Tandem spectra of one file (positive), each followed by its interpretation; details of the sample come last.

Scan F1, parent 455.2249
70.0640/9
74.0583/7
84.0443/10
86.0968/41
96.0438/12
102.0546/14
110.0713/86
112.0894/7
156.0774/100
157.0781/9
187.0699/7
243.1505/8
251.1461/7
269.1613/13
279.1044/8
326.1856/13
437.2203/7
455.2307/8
Likely formula C19H30N6O7 ([M+H]+, ion C19H31N6O7+). tR 3.4 min.
Structure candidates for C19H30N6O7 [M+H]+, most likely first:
CCC(C)C(NC(=O)CNC(=O)C(N)CCC(=O)O)C(=O)NC(Cc1cnc[nH]1)C(=O)O (in silico): 12%
CC(C)CC(NC(=O)CNC(=O)C(N)CCC(=O)O)C(=O)NC(Cc1cnc[nH]1)C(=O)O (in silico): 4%
something else: 84%
Assigned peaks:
455.2307 C19H31N6O7+ precursor
279.1044 C7H15N6O6+ (C12H16O lost)
269.1613 C12H21N4O3+ (C7H10N2O4 lost)
251.1461 C7H19N6O4+
243.1505 C15H19N2O+
156.0774 C6H10N3O2+
110.0713 C5H8N3+
102.0546 C4H8NO2+
96.0438 C5H6NO+
86.0968 C5H12N+
84.0443 C4H6NO+

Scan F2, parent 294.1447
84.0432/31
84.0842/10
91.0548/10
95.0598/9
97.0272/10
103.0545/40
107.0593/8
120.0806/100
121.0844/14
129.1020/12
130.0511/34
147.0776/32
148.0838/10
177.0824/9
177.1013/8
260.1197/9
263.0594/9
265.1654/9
Likely formula C14H19N3O4 ([M+H]+, ion C14H20N3O4+). Likely class: Carboxylic acids and derivatives. tR 3.9 min.
Structure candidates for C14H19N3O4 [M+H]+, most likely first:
Phe-Gln, NC(=O)CCC(NC(=O)C(N)Cc1ccccc1)C(=O)O: 22%
something else: 78%
Assigned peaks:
147.0776 C5H11N2O3+ (C9H9NO lost)
129.1020 C6H13N2O+ (C8H7NO3 lost)
120.0806 C8H10N+ (C6H10N2O4 lost)
103.0545 C8H7+ (C6H13N3O4 lost)
95.0598 C5H7N2+ (C9H13NO4 lost)
91.0548 C7H7+

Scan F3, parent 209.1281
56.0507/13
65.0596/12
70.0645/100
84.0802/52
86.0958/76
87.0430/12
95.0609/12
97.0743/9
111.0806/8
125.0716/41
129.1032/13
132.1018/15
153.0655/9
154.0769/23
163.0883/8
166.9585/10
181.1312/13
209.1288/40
Composition C11H17N2O2+; not identified further. Likely class: Carboxylic acids and derivatives. tR 2.7 min.
Assigned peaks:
209.1288 C11H17N2O2+ precursor
153.0655 C7H9N2O2+ (C4H8 lost)
132.1018 C6H14NO2+ (C5H3N lost)
129.1032 C6H13N2O+ (C5H4O lost)
125.0716 C6H9N2O+ (C5H8O lost)
111.0806 C7H11O+ (C4H6N2O lost)
95.0609 C5H7N2+ (C6H10O2 lost)
86.0958 C5H12N+ (C6H5NO2 lost)
84.0802 C5H10N+ (C6H7NO2 lost)
70.0645 C4H8N+ (C7H9NO2 lost)

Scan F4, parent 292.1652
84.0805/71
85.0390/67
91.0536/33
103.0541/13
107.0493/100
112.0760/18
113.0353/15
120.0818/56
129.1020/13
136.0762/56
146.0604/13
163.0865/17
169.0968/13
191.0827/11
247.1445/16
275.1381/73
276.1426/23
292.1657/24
Likely formula C15H21N3O3 ([M+H]+, ion C15H22N3O3+). Likely class: Carboxylic acids and derivatives. tR 2.8 min.
Assigned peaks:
292.1657 C15H22N3O3+ precursor
247.1445 C14H19N2O2+ (CH3NO lost)
191.0827 C10H11N2O2+ (C5H11NO lost)
169.0968 C8H13N2O2+ (C7H9NO lost)
163.0865 C9H11N2O+ (C6H11NO2 lost)
146.0604 C9H8NO+ (C6H14N2O2 lost)
136.0762 C8H10NO+ (C7H12N2O2 lost)
129.1020 C6H13N2O+ (C9H9NO2 lost)
120.0818 C8H10N+ (C7H12N2O3 lost)
113.0353 C4H5N2O2+ (C11H17NO lost)
112.0760 C6H10NO+ (C9H12N2O2 lost)
107.0493 C7H7O+ (C8H15N3O2 lost)
103.0541 C8H7+ (C7H15N3O3 lost)
91.0536 C7H7+
85.0390 C3H5N2O+
84.0805 C5H10N+

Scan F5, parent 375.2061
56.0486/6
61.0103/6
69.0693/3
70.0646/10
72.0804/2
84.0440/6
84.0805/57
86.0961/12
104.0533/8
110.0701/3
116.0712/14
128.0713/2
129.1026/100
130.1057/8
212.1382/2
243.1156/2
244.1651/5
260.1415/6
Likely formula C16H30N4O4S ([M+H]+, ion C16H31N4O4S+). Likely class: Carboxylic acids and derivatives. tR 3.5 min.
Structure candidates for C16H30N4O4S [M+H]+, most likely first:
Met-Lys-Pro, CSCCC(N)C(=O)NC(CCCCN)C(=O)N1CCCC1C(=O)O: 47%
Lys-Met-Pro, CSCCC(NC(=O)C(N)CCCCN)C(=O)N1CCCC1C(=O)O: 4%
something else: 49%
Assigned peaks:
244.1651 C11H22N3O3+ (C5H9NOS lost)
129.1026 C6H13N2O+
116.0712 C5H10NO2+
104.0533 C4H10NS+
86.0961 C5H12N+
84.0805 C5H10N+
84.0440 C4H6NO+
70.0646 C4H8N+
61.0103 C2H5S+

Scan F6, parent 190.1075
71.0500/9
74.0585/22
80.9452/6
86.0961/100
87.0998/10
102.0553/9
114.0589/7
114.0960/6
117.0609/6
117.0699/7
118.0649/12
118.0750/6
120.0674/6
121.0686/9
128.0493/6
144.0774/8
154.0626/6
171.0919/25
Composition C8H16NO4+; not identified further. tR 3.8 min.
Assigned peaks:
118.0649 C8H8N+ (H8O4 lost)
102.0553 C4H8NO2+ (C4H8O2 lost)
86.0961 C5H12N+ (C3H4O4 lost)
71.0500 C4H7O+ (C4H9NO3 lost)

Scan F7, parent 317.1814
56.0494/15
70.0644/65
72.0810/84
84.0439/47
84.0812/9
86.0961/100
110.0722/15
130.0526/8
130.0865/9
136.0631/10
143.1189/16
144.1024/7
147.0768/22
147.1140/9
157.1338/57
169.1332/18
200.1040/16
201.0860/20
Likely formula C13H24N4O5 ([M+H]+, ion C13H25N4O5+). tR 3.1 min.
Assigned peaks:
200.1040 C8H14N3O3+ (C5H11NO2 lost)
169.1332 C9H17N2O+ (C4H8N2O4 lost)
157.1338 C8H17N2O+ (C5H8N2O4 lost)
147.1140 C6H15N2O2+ (C7H10N2O3 lost)
147.0768 C5H11N2O3+ (C8H14N2O2 lost)
144.1024 C7H14NO2+ (C6H11N3O3 lost)
143.1189 C7H15N2O+ (C6H10N2O4 lost)
130.0865 C6H12NO2+ (C7H13N3O3 lost)
110.0722 C5H8N3+
86.0961 C5H12N+
84.0812 C5H10N+
84.0439 C4H6NO+
72.0810 C4H10N+
70.0644 C4H8N+
56.0494 C3H6N+

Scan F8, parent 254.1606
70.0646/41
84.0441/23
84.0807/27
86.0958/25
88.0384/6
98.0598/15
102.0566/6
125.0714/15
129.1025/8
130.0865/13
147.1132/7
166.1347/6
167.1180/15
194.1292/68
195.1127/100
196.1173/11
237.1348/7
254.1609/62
Likely formula C11H19N5O2 ([M+H]+, ion C11H20N5O2+). tR 3.1 min.
Structure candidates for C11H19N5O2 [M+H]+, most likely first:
Verpacamide A, NC(N)=NCCCC1NC(=O)C2CCCN2C1=O: 61%
something else: 39%
Assigned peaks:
254.1609 C11H20N5O2+ precursor
237.1348 C11H17N4O2+ (NH3 lost)
195.1127 C10H15N2O2+ (CH5N3 lost)
194.1292 C10H16N3O+ (CH4N2O lost)
167.1180 C9H15N2O+ (C2H5N3O lost)
166.1347 C9H16N3+ (C2H4N2O2 lost)
147.1132 C6H15N2O2+ (C5H5N3 lost)
130.0865 C6H12NO2+ (C5H8N4 lost)
129.1025 C6H13N2O+ (C5H7N3O lost)
125.0714 C6H9N2O+ (C5H11N3O lost)
98.0598 C5H8NO+ (C6H12N4O lost)
86.0958 C5H12N+ (C6H8N4O2 lost)
84.0807 C5H10N+ (C6H10N4O2 lost)
84.0441 C4H6NO+ (C7H14N4O lost)
70.0646 C4H8N+ (C7H12N4O2 lost)

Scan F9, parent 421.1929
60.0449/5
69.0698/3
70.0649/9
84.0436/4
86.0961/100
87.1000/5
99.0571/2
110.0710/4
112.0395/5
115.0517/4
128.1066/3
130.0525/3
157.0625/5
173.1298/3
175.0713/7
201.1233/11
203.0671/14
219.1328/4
Likely formula C16H28N4O9 ([M+H]+, ion C16H29N4O9+). tR 3.3 min.
Structure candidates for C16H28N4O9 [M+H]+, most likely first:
CCC(C)C(NC(=O)C(CO)NC(=O)C(N)CC(=O)O)C(=O)NC(CO)C(=O)O (in silico): 6%
CCC(C)C(NC(=O)C(CC(=O)O)NC(=O)C(N)CO)C(=O)NC(CO)C(=O)O (in silico): 4%
something else: 90%
Assigned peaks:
203.0671 C7H11N2O5+
201.1233 C9H17N2O3+
175.0713 C6H11N2O4+
112.0395 C5H6NO2+
86.0961 C5H12N+
70.0649 C4H8N+
60.0449 C2H6NO+

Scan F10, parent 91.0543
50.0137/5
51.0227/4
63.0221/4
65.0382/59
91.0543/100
Composition C7H7+; not identified further. tR 3.6 min.
Assigned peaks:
91.0543 C7H7+ precursor
65.0382 C5H5+ (C2H2 lost)
63.0221 C5H3+ (C2H4 lost)
51.0227 C4H3+ (C3H4 lost)

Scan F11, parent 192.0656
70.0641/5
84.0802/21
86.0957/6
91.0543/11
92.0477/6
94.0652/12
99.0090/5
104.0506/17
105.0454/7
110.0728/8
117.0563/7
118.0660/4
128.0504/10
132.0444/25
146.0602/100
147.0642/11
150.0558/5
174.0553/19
Likely formula C10H9NO3 ([M+H]+, ion C10H10NO3+). tR 3.5 min.
Structure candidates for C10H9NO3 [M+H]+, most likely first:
(2-oxo-2,3-dihydro-1H-indol-3-yl)acetic acid, O=C(O)CC1C(O)=Nc2ccccc21: 11%
something else: 89%
Assigned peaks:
174.0553 C10H8NO2+ (H2O lost)
150.0558 C8H8NO2+ (C2H2O lost)
146.0602 C9H8NO+ (CH2O2 lost)
132.0444 C8H6NO+ (C2H4O2 lost)
128.0504 C9H6N+ (CH2O2 + H2O lost)
118.0660 C8H8N+ (C2H2O3 lost)
104.0506 C7H6N+ (C3H4O3 lost)
94.0652 C6H8N+ (C4H2O3 lost)
91.0543 C7H7+ (C3H3NO3 lost)

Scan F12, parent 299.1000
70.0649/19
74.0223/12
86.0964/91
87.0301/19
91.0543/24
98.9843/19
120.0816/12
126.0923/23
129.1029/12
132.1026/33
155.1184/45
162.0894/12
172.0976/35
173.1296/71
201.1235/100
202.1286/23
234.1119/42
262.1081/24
Likely formula C9H19N2O7P ([M+H]+, ion C9H20N2O7P+). tR 4.9 min.
Structure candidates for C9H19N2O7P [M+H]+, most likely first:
CC(C)CC(NC(=O)C(N)COP(=O)(O)O)C(=O)O (in silico): 7%
CCC(C)C(NC(=O)C(N)COP(=O)(O)O)C(=O)O (in silico): 4%
something else: 89%
Assigned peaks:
201.1235 C9H17N2O3+ (H3PO4 lost)
173.1296 C8H17N2O2+ (CH3O5P lost)
172.0976 C8H14NO3+ (CH6NO4P lost)
155.1184 C8H15N2O+ (CH5O6P lost)
132.1026 C6H14NO2+ (C3H6NO5P lost)
129.1029 C6H13N2O+ (C3H7O6P lost)
126.0923 C7H12NO+ (C2H8NO6P lost)
120.0816 C8H10N+ (CH10NO7P lost)
98.9843 H4O4P+
91.0543 C7H7+
86.0964 C5H12N+
70.0649 C4H8N+

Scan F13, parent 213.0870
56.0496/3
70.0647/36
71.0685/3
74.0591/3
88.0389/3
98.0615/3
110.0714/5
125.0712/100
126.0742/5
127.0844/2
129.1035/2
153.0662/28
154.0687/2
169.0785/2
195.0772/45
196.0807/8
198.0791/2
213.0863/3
Composition C9H13N2O4+; not identified further. May be an in-source fragment. tR 3.3 min.
Assigned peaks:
213.0863 C9H13N2O4+ precursor
195.0772 C9H11N2O3+ (H2O lost)
153.0662 C7H9N2O2+ (C2H4O2 lost)
125.0712 C6H9N2O+ (C3H4O3 lost)
70.0647 C4H8N+ (C5H5NO4 lost)

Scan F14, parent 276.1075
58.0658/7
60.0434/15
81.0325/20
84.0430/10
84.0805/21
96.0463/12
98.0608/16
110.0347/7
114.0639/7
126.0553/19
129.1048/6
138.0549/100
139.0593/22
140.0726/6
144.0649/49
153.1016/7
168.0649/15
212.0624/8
Composition C11H18NO7+; not identified further. tR 4.1 min.
Structure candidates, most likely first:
N-Acetylmuramic Acid, CC(=O)NC1C(O)OC(CO)C(O)C1OC(C)C(=O)O as [M+H-H2O]+: 35%
(5-acetamido-3,4,6-trihydroxyoxan-2-yl)methyl prop-2-enoate, C=CC(=O)OCC1OC(O)C(NC(C)=O)C(O)C1O as [M+H]+: 6%
2-Acetamido-4-O-(1-carboxyethyl)-2-deoxyglucose, CC(=O)NC1C(O)OC(CO)C(OC(C)C(=O)O)C1O as [M+H-H2O]+: 3%
something else: 56%
Assigned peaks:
168.0649 C8H10NO3+ (C3H8O4 lost)
144.0649 C6H10NO3+ (C5H8O4 lost)
138.0549 C7H8NO2+ (C4H10O5 lost)
126.0553 C6H8NO2+ (C5H10O5 lost)
98.0608 C5H8NO+ (C6H10O6 lost)
84.0805 C5H10N+ (C6H8O7 lost)
58.0658 C3H8N+

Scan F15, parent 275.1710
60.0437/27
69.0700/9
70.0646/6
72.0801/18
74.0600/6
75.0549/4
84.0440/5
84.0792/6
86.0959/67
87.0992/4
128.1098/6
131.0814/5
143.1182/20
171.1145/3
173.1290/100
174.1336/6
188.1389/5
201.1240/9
Likely formula C11H22N4O4 ([M+H]+, ion C11H23N4O4+). tR 2.7 min.
Structure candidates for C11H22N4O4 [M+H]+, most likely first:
CCC(C)C(NC(=O)C(N)CO)C(=O)NCC(N)=O (in silico): 16%
CC(C)CC(NC(=O)C(N)CO)C(=O)NCC(N)=O: 10%
something else: 74%
Assigned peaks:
201.1240 C9H17N2O3+ (C2H6N2O lost)
188.1389 C8H18N3O2+ (C3H5NO2 lost)
173.1290 C8H17N2O2+ (C3H6N2O2 lost)
143.1182 C7H15N2O+ (C4H8N2O3 lost)
131.0814 C5H11N2O2+ (C6H12N2O2 lost)
86.0959 C5H12N+ (C6H11N3O4 lost)
84.0440 C4H6NO+ (C7H17N3O3 lost)
75.0549 C2H7N2O+
74.0600 C3H8NO+
72.0801 C4H10N+
70.0646 C4H8N+
69.0700 C5H9+
60.0437 C2H6NO+

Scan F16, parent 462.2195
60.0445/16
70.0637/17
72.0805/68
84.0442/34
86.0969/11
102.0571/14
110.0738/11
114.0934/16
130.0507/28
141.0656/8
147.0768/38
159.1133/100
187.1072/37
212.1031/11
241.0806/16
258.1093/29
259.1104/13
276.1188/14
Likely formula C18H31N5O9 ([M+H]+, ion C18H32N5O9+). tR 3.3 min.
Structure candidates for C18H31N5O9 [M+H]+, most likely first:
CC(C)C(NC(=O)C(N)CO)C(=O)NC(CCC(=O)O)C(=O)NC(CCC(N)=O)C(=O)O (in silico): 12%
something else: 88%
Assigned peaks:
276.1188 C10H18N3O6+ (C8H14N2O3 lost)
258.1093 C10H16N3O5+
212.1031 C9H14N3O3+
187.1072 C8H15N2O3+
159.1133 C7H15N2O2+
147.0768 C5H11N2O3+
141.0656 C6H9N2O2+
130.0507 C5H8NO3+
86.0969 C5H12N+
84.0442 C4H6NO+
72.0805 C4H10N+
60.0445 C2H6NO+

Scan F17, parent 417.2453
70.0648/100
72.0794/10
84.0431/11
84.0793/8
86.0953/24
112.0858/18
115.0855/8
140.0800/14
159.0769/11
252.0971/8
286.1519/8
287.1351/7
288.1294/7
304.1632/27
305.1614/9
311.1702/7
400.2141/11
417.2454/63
Likely formula C17H32N6O6 ([M+H]+, ion C17H33N6O6+). tR 4.7 min.
Assigned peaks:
417.2454 C17H33N6O6+ precursor
305.1614 C15H21N4O3+ (C2H12N2O3 lost)
288.1294 C10H18N5O5+ (C7H15NO lost)
287.1351 C11H19N4O5+ (C6H14N2O lost)
286.1519 C11H20N5O4+ (C6H13NO2 lost)
159.0769 C6H11N2O3+
70.0648 C4H8N+

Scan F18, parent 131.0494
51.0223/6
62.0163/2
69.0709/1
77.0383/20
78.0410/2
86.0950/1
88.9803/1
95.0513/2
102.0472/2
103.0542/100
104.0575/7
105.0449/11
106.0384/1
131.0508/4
Composition C9H7O+; not identified further. tR 3.6 min.
Assigned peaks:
131.0508 C9H7O+ precursor
103.0542 C8H7+ (CO lost)
77.0383 C6H5+ (C3H2O lost)
51.0223 C4H3+ (C5H4O lost)

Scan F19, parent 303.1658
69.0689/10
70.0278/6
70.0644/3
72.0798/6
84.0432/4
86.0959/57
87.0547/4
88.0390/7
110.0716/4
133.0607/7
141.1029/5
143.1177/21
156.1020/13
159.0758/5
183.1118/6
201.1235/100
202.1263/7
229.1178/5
Likely formula C12H22N4O5 ([M+H]+, ion C12H23N4O5+). tR 2.9 min.
Assigned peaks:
229.1178 C10H17N2O4+ (C2H6N2O lost)
201.1235 C9H17N2O3+ (C3H6N2O2 lost)
159.0758 C6H11N2O3+ (C6H12N2O2 lost)
156.1020 C8H14NO2+ (C4H9N3O3 lost)
143.1177 C7H15N2O+ (C5H8N2O4 lost)
141.1029 C7H13N2O+ (C5H10N2O4 lost)
133.0607 C4H9N2O3+ (C8H14N2O2 lost)
88.0390 C3H6NO2+
86.0959 C5H12N+

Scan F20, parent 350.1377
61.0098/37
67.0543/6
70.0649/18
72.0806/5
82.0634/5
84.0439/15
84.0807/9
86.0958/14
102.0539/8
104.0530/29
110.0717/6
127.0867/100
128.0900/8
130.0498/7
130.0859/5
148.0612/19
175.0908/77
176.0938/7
Likely formula C13H23N3O6S ([M+H]+, ion C13H24N3O6S+). tR 3.0 min.
Structure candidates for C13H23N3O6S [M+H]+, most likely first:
Ala-Met-Glu, CSCCC(NC(=O)C(C)N)C(=O)NC(CCC(=O)O)C(=O)O: 44%
something else: 56%
Assigned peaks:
175.0908 C7H15N2OS+ (C6H9NO5 lost)
148.0612 C5H10NO4+
130.0859 C6H12NO2+
130.0498 C5H8NO3+
127.0867 C6H11N2O+
110.0717 C5H8N3+
104.0530 C4H10NS+
86.0958 C5H12N+
84.0807 C5H10N+
84.0439 C4H6NO+
72.0806 C4H10N+
70.0649 C4H8N+
67.0543 C5H7+
61.0098 C2H5S+

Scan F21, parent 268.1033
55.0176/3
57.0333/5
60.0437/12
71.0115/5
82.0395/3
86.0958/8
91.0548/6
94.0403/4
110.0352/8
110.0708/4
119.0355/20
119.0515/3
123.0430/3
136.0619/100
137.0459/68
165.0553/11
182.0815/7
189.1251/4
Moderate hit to Adenosine, Nc1ncnc2c1ncn2C1OC(CO)C(O)C1O; C10H13N5O4 as [M+H]+. The formula is firmer than the structure. tR 3.0 min.
Assigned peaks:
137.0459 C5H5N4O+ (C5H9NO3 lost)
136.0619 C5H6N5+ (C5H8O4 lost)
119.0355 C5H3N4+ (C5H11NO4 lost)
94.0403 C4H4N3+ (C6H10N2O4 lost)
82.0395 C3H4N3+ (C7H10N2O4 lost)
57.0333 C3H5O+

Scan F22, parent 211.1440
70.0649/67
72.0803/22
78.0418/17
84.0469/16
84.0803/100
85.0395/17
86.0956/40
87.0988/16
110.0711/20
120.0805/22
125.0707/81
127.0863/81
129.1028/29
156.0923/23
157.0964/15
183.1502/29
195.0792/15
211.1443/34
Composition C11H19N2O2+; not identified further. tR 3.2 min.
Assigned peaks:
211.1443 C11H19N2O2+ precursor
183.1502 C10H19N2O+ (CO lost)
157.0964 C7H13N2O2+ (C4H6 lost)
129.1028 C6H13N2O+ (C5H6O lost)
127.0863 C6H11N2O+ (C5H8O lost)
125.0707 C6H9N2O+ (C5H10O lost)
120.0805 C8H10N+ (C3H9NO2 lost)
86.0956 C5H12N+ (C6H7NO2 lost)
85.0395 C3H5N2O+ (C8H14O lost)
84.0803 C5H10N+ (C6H9NO2 lost)
72.0803 C4H10N+ (C7H9NO2 lost)
70.0649 C4H8N+ (C7H11NO2 lost)

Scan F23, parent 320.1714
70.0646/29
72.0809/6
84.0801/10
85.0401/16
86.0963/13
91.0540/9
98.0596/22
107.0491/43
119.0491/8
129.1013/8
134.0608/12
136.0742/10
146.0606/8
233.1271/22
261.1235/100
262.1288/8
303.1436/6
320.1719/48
Likely formula C15H21N5O3 ([M+H]+, ion C15H22N5O3+). tR 3.5 min.
Structure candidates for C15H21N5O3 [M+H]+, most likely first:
N=C(N)NCCCC1NC(=O)C(Cc2ccc(O)cc2)NC1=O: 50%
something else: 50%
Assigned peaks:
320.1719 C15H22N5O3+ precursor
261.1235 C14H17N2O3+ (CH5N3 lost)
233.1271 C11H15N5O+•
146.0606 C9H8NO+ (C6H14N4O2 lost)
136.0742 C6H8N4+•
134.0608 C8H8NO+ (C7H14N4O2 lost)
119.0491 C8H7O+
107.0491 C7H7O+
98.0596 C5H8NO+
91.0540 C7H7+
86.0963 C5H12N+
85.0401 C3H5N2O+
84.0801 C5H10N+
72.0809 C4H10N+
70.0646 C4H8N+

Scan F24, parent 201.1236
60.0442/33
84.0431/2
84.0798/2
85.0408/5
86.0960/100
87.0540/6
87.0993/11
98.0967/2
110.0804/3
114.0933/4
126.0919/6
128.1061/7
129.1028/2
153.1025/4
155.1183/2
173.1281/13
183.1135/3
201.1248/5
Composition C9H17N2O3+; not identified further. Likely class: Carboxylic acids and derivatives. tR 5.1 min.
Assigned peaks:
201.1248 C9H17N2O3+ precursor
173.1281 C8H17N2O2+ (CO lost)
126.0919 C7H12NO+ (C2H5NO2 lost)
86.0960 C5H12N+ (C4H5NO3 lost)
60.0442 C2H6NO+ (C7H11NO2 lost)

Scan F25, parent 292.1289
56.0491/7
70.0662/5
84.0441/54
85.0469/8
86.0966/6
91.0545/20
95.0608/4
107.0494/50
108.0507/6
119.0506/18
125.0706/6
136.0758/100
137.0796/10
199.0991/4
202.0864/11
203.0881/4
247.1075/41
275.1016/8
Likely formula C14H17N3O4 ([M+H]+, ion C14H18N3O4+). tR 4.3 min.
Assigned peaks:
247.1075 C13H15N2O3+ (CH3NO lost)
202.0864 C12H12NO2+ (C2H6N2O2 lost)
136.0758 C8H10NO+ (C6H8N2O3 lost)
125.0706 C6H9N2O+ (C8H9NO3 lost)
107.0494 C7H7O+ (C7H11N3O3 lost)
95.0608 C5H7N2+ (C9H11NO4 lost)
91.0545 C7H7+
86.0966 C5H12N+
84.0441 C4H6NO+
70.0662 C4H8N+
56.0491 C3H6N+

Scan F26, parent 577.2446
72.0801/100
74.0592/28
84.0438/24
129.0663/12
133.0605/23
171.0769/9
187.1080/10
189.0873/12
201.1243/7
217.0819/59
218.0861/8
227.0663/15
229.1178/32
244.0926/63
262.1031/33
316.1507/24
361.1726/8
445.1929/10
Likely formula C22H36N6O12 ([M+H]+, ion C22H37N6O12+). tR 2.9 min.
Structure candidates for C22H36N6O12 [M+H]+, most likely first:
CC(C)C(NC(=O)C(CC(=O)O)NC(=O)C(N)C(C)O)C(=O)NC(CCC(=O)O)C(=O)NC(CC(N)=O)C(=O)O (in silico): 10%
something else: 90%
Assigned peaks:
445.1929 C18H29N4O9+ (C4H8N2O3 lost)
316.1507 C13H22N3O6+
262.1031 C9H16N3O6+
244.0926 C9H14N3O5+
229.1178 C10H17N2O4+
227.0663 C9H11N2O5+
217.0819 C8H13N2O5+
201.1243 C9H17N2O3+
189.0873 C7H13N2O4+
187.1080 C8H15N2O3+
171.0769 C7H11N2O3+
133.0605 C4H9N2O3+
129.0663 C5H9N2O2+
84.0438 C4H6NO+
72.0801 C4H10N+

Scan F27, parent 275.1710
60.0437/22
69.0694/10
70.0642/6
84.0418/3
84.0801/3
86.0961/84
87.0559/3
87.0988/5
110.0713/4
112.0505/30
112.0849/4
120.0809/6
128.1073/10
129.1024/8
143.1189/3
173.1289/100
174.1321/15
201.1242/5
Likely formula C11H22N4O4 ([M+H]+, ion C11H23N4O4+). tR 3.4 min.
Structure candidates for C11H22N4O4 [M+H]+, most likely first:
CCC(C)C(NC(=O)C(N)CO)C(=O)NCC(N)=O (in silico): 16%
CC(C)CC(NC(=O)C(N)CO)C(=O)NCC(N)=O: 10%
something else: 74%
Assigned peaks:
201.1242 C9H17N2O3+ (C2H6N2O lost)
173.1289 C8H17N2O2+ (C3H6N2O2 lost)
129.1024 C6H13N2O+ (C5H10N2O3 lost)
128.1073 C7H14NO+ (C4H9N3O3 lost)
120.0809 C8H10N+ (C3H13N3O4 lost)
112.0505 C4H6N3O+ (C7H17NO3 lost)
110.0713 C5H8N3+ (C6H15NO4 lost)
86.0961 C5H12N+ (C6H11N3O4 lost)
69.0694 C5H9+
60.0437 C2H6NO+

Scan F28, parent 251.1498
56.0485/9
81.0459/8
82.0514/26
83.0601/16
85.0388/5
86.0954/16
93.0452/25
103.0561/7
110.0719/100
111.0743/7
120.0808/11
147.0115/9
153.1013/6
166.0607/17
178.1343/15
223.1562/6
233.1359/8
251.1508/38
Likely formula C12H18N4O2 ([M+H]+, ion C12H19N4O2+). tR 3.7 min.
Structure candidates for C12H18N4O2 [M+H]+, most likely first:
Cyclo(histidyl-leucyl), CC(C)CC1NC(=O)C(Cc2cnc[nH]2)NC1=O: 38%
CCC(C)C1NC(=O)C(Cc2cnc[nH]2)NC1=O (in silico): 3%
something else: 59%
Assigned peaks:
251.1508 C12H19N4O2+ precursor
223.1562 C11H19N4O+ (CO lost)
178.1343 C10H16N3+ (C2H3NO2 lost)
166.0607 C7H8N3O2+ (C5H11N lost)
120.0808 C8H10N+ (C4H9N3O2 lost)
110.0719 C5H8N3+ (C7H11NO2 lost)
93.0452 C5H5N2+ (C7H14N2O2 lost)
85.0388 C3H5N2O+ (C9H14N2O lost)
83.0601 C4H7N2+ (C8H12N2O2 lost)

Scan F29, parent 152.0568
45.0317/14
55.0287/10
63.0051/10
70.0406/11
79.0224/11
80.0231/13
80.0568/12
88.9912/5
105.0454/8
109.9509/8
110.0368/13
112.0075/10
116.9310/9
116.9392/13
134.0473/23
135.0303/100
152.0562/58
Composition C5H6N5O+; not identified further. tR 3.2 min.
Assigned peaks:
152.0562 C5H6N5O+ precursor
135.0303 C5H3N4O+ (NH3 lost)
134.0473 C5H4N5+ (H2O lost)
55.0287 C2H3N2+ (C3H3N3O lost)

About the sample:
Organism or sample type: Pseudomonas aeruginosa
MS platform: timsTOF Pro
Preparation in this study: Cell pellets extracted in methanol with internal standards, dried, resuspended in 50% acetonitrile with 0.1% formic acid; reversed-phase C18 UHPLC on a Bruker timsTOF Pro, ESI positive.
Sample: method: reversed-phase C18 LC-MS, ESI positive, timsTOF Pro; medium: LB medium; time: grown to OD600 about 2; extract: methanol; material: bacterial cell pellet; strain: isolate ZG302383
Data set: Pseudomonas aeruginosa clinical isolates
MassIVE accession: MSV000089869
